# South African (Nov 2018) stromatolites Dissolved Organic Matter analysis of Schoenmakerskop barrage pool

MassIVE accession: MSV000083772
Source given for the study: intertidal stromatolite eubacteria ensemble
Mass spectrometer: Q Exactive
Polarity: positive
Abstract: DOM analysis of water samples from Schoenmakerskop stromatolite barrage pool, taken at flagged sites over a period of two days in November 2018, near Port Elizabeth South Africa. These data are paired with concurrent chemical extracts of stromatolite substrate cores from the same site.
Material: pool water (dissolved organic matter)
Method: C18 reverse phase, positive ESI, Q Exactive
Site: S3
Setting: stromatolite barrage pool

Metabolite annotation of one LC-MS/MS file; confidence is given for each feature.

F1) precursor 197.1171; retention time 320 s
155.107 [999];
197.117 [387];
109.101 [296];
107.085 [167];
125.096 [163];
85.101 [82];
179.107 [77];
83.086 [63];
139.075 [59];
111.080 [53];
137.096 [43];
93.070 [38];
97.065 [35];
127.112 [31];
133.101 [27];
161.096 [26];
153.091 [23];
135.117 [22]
The ion is C11H17O3+. (p = 1.00).
Annotated peaks: m/z 83.086 C6H11+; m/z 85.101 C6H13+; m/z 107.085 C8H11+; m/z 109.101 C8H13+; m/z 111.080 C7H11O+; m/z 125.096 C8H13O+; m/z 137.096 C9H13O+; m/z 139.075 C8H11O2+; m/z 155.107 C9H15O2+; m/z 179.107 C11H15O2+; m/z 197.117 precursor

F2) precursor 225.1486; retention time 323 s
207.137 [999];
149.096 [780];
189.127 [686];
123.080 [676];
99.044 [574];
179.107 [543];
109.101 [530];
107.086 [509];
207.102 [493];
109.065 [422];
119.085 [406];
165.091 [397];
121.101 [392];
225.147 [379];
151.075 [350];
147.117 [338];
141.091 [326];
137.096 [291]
Ion C13H21O3+, likely [M+H]+ of C13H20O3; structure open. (p = 0.87).
Annotated peaks: m/z 99.044 C5H7O2+; m/z 107.086 C8H11+; m/z 109.065 C7H9O+; m/z 109.101 C8H13+; m/z 119.085 C9H11+; m/z 123.080 C8H11O+; m/z 137.096 C9H13O+; m/z 141.091 C8H13O2+; m/z 147.117 C11H15+; m/z 149.096 C10H13O+; m/z 151.075 C9H11O2+; m/z 165.091 C10H13O2+; m/z 179.107 C11H15O2+; m/z 189.127 C13H17O+; m/z 207.137 C13H19O2+; m/z 225.147 precursor

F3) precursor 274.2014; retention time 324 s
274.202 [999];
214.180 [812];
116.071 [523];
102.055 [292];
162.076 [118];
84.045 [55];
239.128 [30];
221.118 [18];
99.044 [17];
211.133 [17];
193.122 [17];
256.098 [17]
The ion is C14H28NO4+. (p = 1.00).
Annotated peaks: m/z 84.045 C4H6NO+; m/z 102.055 C4H8NO2+; m/z 116.071 C5H10NO2+; m/z 162.076 C6H12NO4+; m/z 214.180 C12H24NO2+; m/z 274.202 precursor

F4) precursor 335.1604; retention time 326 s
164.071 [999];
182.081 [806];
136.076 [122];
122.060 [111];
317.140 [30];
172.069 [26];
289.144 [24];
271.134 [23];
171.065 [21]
The ion is C17H23N2O5+. (p = 0.97).
Possible structures for C17H22N2O5 [M+H]+ (probability): CC(=O)c1c(C)[nH]c(C(=O)N2CC3COCCC3(C(=O)O)C2)c1C, p=0.34; something else, p=0.66
Annotated peaks: m/z 122.060 C7H8NO+; m/z 136.076 C8H10NO+; m/z 164.071 C9H10NO2+; m/z 182.081 C9H12NO3+

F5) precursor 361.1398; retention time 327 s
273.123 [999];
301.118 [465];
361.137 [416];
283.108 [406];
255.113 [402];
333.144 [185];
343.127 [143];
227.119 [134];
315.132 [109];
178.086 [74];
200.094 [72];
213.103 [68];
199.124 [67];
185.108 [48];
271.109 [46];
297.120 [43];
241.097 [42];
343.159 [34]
Ion C18H21N2O6+, likely [M+H]+ of C18H20N2O6; structure open. (p = 0.96).
Possible structures for C18H20N2O6 [M+H]+ (probability): CC1=C(CCC(=O)O)C(=Cc2[nH]c(C=O)c(C)c2CCC(=O)O)NC1=O (in silico), p=0.09; Cc1c(-c2[nH]c(C=O)c(CCC(=O)O)c2C)[nH]c(C=O)c1CCC(=O)O (in silico), p=0.03; Cc1c(C=O)[nH]c(-c2[nH]c(C=O)c(C)c2CCC(=O)O)c1CCC(=O)O (in silico), p=0.03; something else, p=0.85
Annotated peaks: m/z 178.086 C10H12NO2+; m/z 185.108 C12H13N2+; m/z 199.124 C13H15N2+; m/z 213.103 C13H13N2O+; m/z 241.097 C14H13N2O2+; m/z 255.113 C15H15N2O2+; m/z 273.123 C15H17N2O3+; m/z 283.108 C16H15N2O3+; m/z 301.118 C16H17N2O4+; m/z 333.144 C17H21N2O5+; m/z 361.137 precursor

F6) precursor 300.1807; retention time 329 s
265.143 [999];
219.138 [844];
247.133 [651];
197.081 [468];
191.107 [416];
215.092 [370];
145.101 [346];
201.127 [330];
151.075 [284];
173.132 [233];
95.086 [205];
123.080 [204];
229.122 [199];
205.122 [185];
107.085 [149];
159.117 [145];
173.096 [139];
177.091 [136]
The ion is C15H26NO5+. (p = 1.00).
Annotated peaks: m/z 95.086 C7H11+; m/z 107.085 C8H11+; m/z 123.080 C8H11O+; m/z 145.101 C11H13+; m/z 151.075 C9H11O2+; m/z 159.117 C12H15+; m/z 173.096 C12H13O+; m/z 173.132 C13H17+; m/z 191.107 C12H15O2+; m/z 197.081 C10H13O4+; m/z 201.127 C14H17O+; m/z 205.122 C13H17O2+; m/z 215.092 C10H15O5+; m/z 219.138 C14H19O2+; m/z 229.122 C15H17O2+; m/z 247.133 C15H19O3+; m/z 265.143 C15H21O4+

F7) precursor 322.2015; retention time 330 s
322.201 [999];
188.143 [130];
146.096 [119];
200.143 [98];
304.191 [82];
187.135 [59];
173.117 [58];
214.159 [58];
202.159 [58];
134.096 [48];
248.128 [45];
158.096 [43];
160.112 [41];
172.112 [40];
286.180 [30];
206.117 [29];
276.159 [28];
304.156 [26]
The ion is C18H28NO4+. (p = 0.99).
Annotated peaks: m/z 134.096 C9H12N+; m/z 146.096 C10H12N+; m/z 158.096 C11H12N+; m/z 160.112 C11H14N+; m/z 172.112 C12H14N+; m/z 173.117 C9H17O3+; m/z 187.135 C13H17N+•; m/z 188.143 C13H18N+; m/z 200.143 C14H18N+; m/z 202.159 C14H20N+; m/z 206.117 C12H16NO2+; m/z 214.159 C15H20N+; m/z 248.128 C14H18NO3+; m/z 276.159 C16H22NO3+; m/z 286.180 C18H24NO2+; m/z 304.191 C18H26NO3+; m/z 322.201 precursor

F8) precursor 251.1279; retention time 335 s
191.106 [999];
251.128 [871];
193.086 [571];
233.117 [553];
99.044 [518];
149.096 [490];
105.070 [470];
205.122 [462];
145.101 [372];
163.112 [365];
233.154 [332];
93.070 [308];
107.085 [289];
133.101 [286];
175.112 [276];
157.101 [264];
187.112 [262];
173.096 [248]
The ion is C14H19O4+. (p = 1.00).
Annotated peaks: m/z 93.070 C7H9+; m/z 99.044 C5H7O2+; m/z 105.070 C8H9+; m/z 107.085 C8H11+; m/z 145.101 C11H13+; m/z 149.096 C10H13O+; m/z 157.101 C12H13+; m/z 163.112 C11H15O+; m/z 173.096 C12H13O+; m/z 175.112 C12H15O+; m/z 187.112 C13H15O+; m/z 191.106 C12H15O2+; m/z 193.086 C11H13O3+; m/z 205.122 C13H17O2+; m/z 233.117 C14H17O3+; m/z 251.128 precursor
